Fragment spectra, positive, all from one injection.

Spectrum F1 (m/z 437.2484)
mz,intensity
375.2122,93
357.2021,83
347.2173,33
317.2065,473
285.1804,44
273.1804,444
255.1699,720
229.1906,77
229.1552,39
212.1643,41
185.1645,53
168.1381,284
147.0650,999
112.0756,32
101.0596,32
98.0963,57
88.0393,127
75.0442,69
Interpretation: Likely formula C19H36N2O9 ([M+H]+, ion C19H37N2O9+). Estimated probability 0.94. tR 2.8 min.
Peak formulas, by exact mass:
  375.2122 C17H31N2O7+ (C2H6O2 lost)
  357.2021 C17H29N2O6+ (C2H8O3 lost)
  317.2065 C15H29N2O5+ (C4H8O4 lost)
  285.1804 C14H25N2O4+ (C5H12O5 lost)
  273.1804 C13H25N2O4+ (C6H12O5 lost)
  255.1699 C13H23N2O3+ (C6H14O6 lost)
  229.1906 C12H25N2O2+
  212.1643 C12H22NO2+
  185.1645 C10H21N2O+
  168.1381 C10H18NO+
  147.0650 C6H11O4+
  98.0963 C6H12N+
  88.0393 C3H6NO2+
  75.0442 C3H7O2+

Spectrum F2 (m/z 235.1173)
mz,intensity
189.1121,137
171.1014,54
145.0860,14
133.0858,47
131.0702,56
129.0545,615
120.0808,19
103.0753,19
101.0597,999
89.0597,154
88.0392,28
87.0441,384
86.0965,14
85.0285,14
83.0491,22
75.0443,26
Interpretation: Composition C10H19O6+; not identified further. Estimated probability 1.00. tR 1.7 min.
Peak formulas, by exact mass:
  189.1121 C9H17O4+ (CH2O2 lost)
  171.1014 C9H15O3+ (CH2O2 + H2O lost)
  133.0858 C6H13O3+ (C4H6O3 lost)
  131.0702 C6H11O3+ (C4H8O3 lost)
  129.0545 C6H9O3+ (C4H10O3 lost)
  101.0597 C5H9O2+ (C5H10O4 lost)
  89.0597 C4H9O2+ (C6H10O4 lost)
  87.0441 C4H7O2+ (C6H12O4 lost)

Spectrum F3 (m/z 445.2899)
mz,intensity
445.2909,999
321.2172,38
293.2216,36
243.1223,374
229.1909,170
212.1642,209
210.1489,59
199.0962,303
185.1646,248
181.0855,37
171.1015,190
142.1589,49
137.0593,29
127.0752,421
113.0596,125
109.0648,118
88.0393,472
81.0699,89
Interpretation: Likely formula C22H40N2O7 ([M+H]+, ion C22H41N2O7+). Estimated probability 0.96. tR 2.9 min.
Peak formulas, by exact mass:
  445.2909 precursor
  293.2216 C17H29N2O2+ (C5H12O5 lost)
  243.1223 C12H19O5+
  229.1909 C12H25N2O2+
  212.1642 C12H22NO2+
  210.1489 C12H20NO2+
  199.0962 C10H15O4+
  185.1646 C10H21N2O+
  181.0855 C10H13O3+
  171.1015 C9H15O3+
  142.1589 C9H20N+
  137.0593 C8H9O2+
  127.0752 C7H11O2+
  113.0596 C6H9O2+
  109.0648 C7H9O+
  88.0393 C3H6NO2+
  81.0699 C6H9+

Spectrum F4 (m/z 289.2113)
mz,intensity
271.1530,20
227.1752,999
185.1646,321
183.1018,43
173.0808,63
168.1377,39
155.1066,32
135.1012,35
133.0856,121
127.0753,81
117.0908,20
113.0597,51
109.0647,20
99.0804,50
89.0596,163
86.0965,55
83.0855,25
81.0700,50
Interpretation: Likely formula C14H28N2O4 ([M+H]+, ion C14H29N2O4+). Estimated probability 0.96. tR 2.6 min.
Peak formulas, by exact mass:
  227.1752 C12H23N2O2+ (C2H6O2 lost)
  185.1646 C10H21N2O+ (C4H8O3 lost)
  173.0808 C8H13O4+ (C6H16N2 lost)
  127.0753 C7H11O2+ (C7H18N2O2 lost)
  113.0597 C6H9O2+ (C8H20N2O2 lost)
  99.0804 C6H11O+ (C8H18N2O3 lost)
  86.0965 C5H12N+
  81.0700 C6H9+
Candidates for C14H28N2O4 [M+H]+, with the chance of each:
  CC(=O)NCCCCCCCCCNC(=O)OCCO (in silico): 0.13
  other: 0.87

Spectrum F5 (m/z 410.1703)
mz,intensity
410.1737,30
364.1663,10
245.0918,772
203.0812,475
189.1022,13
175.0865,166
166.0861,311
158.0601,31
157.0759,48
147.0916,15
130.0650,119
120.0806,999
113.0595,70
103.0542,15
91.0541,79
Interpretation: Likely formula C22H23N3O5 ([M+H]+, ion C22H24N3O5+). Estimated probability 0.81. tR 2.9 min.
Peak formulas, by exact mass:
  410.1737 precursor
  245.0918 C13H13N2O3+ (C9H11NO2 lost)
  203.0812 C11H11N2O2+
  175.0865 C10H11N2O+
  166.0861 C9H12NO2+
  157.0759 C10H9N2+
  130.0650 C9H8N+
  120.0806 C8H10N+
  113.0595 C6H9O2+
  91.0541 C7H7+
Candidates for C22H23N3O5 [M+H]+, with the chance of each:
  O=C(CC1NC(=O)C(Cc2ccccc2)NC1=O)NC(Cc1ccccc1)C(=O)O (in silico): 0.17
  other: 0.83

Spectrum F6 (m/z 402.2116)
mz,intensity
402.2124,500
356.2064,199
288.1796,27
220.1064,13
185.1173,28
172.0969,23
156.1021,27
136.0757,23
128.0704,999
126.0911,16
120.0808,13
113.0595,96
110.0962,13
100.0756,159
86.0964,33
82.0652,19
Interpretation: Formula only (level 4): ion C19H32NO8+; adduct uncertain. tR 2.4 min.
Peak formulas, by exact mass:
  402.2124 precursor
  356.2064 C18H30NO6+ (CH2O2 lost)
  113.0595 C6H9O2+

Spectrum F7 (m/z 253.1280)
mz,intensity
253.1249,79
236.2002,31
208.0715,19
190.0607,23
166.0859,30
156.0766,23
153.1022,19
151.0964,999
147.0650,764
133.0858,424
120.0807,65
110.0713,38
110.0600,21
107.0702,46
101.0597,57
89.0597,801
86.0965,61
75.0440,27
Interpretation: Likely formula C10H20O7 ([M+H]+, ion C10H21O7+). Estimated probability 0.97. tR 0.6 min.
Peak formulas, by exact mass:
  253.1249 precursor
  151.0964 C6H15O4+ (C4H6O3 lost)
  147.0650 C6H11O4+ (C4H10O3 lost)
  133.0858 C6H13O3+ (C4H8O4 lost)
  107.0702 C4H11O3+ (C6H10O4 lost)
  101.0597 C5H9O2+ (C5H12O5 lost)
  89.0597 C4H9O2+ (C6H12O5 lost)

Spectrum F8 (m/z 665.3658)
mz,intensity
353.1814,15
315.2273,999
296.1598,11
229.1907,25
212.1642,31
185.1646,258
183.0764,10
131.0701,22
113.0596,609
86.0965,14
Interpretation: Not annotated. tR 2.8 min.

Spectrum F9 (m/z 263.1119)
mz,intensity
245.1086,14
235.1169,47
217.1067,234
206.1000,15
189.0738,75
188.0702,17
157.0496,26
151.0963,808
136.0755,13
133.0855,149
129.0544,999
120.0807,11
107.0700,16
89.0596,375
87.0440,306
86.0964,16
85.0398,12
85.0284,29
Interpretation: Composition C11H19O7+; not identified further. Estimated probability 0.95. tR 1.4 min.
Peak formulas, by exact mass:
  235.1169 C10H19O6+ (CO lost)
  217.1067 C10H17O5+ (CH2O2 lost)
  151.0963 C6H15O4+ (C5H4O3 lost)
  133.0855 C6H13O3+ (C5H6O4 lost)
  129.0544 C6H9O3+ (C5H10O4 lost)
  89.0596 C4H9O2+ (C7H10O5 lost)
  87.0440 C4H7O2+ (C7H12O5 lost)
Candidates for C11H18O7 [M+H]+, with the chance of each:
  O=C1CCC(O)C(=O)OCCOCCOCCO1 (in silico): 0.08
  CC(=COCCOCCOCCO)C(=O)OC=O: 0.04
  1,4,7,10,13-pentaoxacyclohexadecane-14,16-dione, O=C1CC(=O)OCCOCCOCCOCCO1: 0.03
  other: 0.85

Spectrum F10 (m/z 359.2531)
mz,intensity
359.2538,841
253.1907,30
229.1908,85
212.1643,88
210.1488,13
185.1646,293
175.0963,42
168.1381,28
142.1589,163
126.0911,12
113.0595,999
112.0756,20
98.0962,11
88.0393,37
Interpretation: Likely formula C18H34N2O5 ([M+H]+, ion C18H35N2O5+). Estimated probability 0.91. tR 2.8 min.
Peak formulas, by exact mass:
  359.2538 precursor
  229.1908 C12H25N2O2+ (C6H10O3 lost)
  212.1643 C12H22NO2+ (C6H13NO3 lost)
  185.1646 C10H21N2O+ (C8H14O4 lost)
  175.0963 C8H15O4+ (C10H20N2O lost)
  142.1589 C9H20N+
  113.0595 C6H9O2+

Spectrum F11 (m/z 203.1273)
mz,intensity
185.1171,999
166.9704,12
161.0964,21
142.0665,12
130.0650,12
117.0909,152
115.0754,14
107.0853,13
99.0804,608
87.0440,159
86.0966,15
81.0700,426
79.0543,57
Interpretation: Likely formula C10H18O4 ([M+H]+, ion C10H19O4+). Estimated probability 0.85. tR 2.6 min.
Peak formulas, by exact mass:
  185.1171 C10H17O3+ (H2O lost)
  117.0909 C6H13O2+ (C4H6O2 lost)
  99.0804 C6H11O+ (C4H8O3 lost)
  87.0440 C4H7O2+ (C6H12O2 lost)
  81.0700 C6H9+ (C4H10O4 lost)
  79.0543 C6H7+ (C4H12O4 lost)

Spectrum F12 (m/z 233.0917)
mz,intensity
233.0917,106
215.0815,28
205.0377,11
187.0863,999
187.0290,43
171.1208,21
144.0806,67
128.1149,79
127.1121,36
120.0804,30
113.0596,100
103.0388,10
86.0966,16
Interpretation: Composition C12H13N2O3+; not identified further. Estimated probability 1.00. tR 2.3 min.
Peak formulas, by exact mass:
  233.0917 precursor
  187.0863 C11H11N2O+ (CH2O2 lost)
  144.0806 C10H10N+ (C2H3NO3 lost)
  113.0596 C6H9O2+ (C6H4N2O lost)

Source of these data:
Species: Homo sapiens
MS platform: Q Exactive
Preparation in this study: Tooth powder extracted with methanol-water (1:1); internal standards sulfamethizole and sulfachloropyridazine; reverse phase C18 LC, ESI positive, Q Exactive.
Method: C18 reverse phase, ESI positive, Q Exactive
Clinical group: no disease reported
Material: tooth powder
Extract: methanol-water (1:1)
Project: phase2 1000 teeth
Accession: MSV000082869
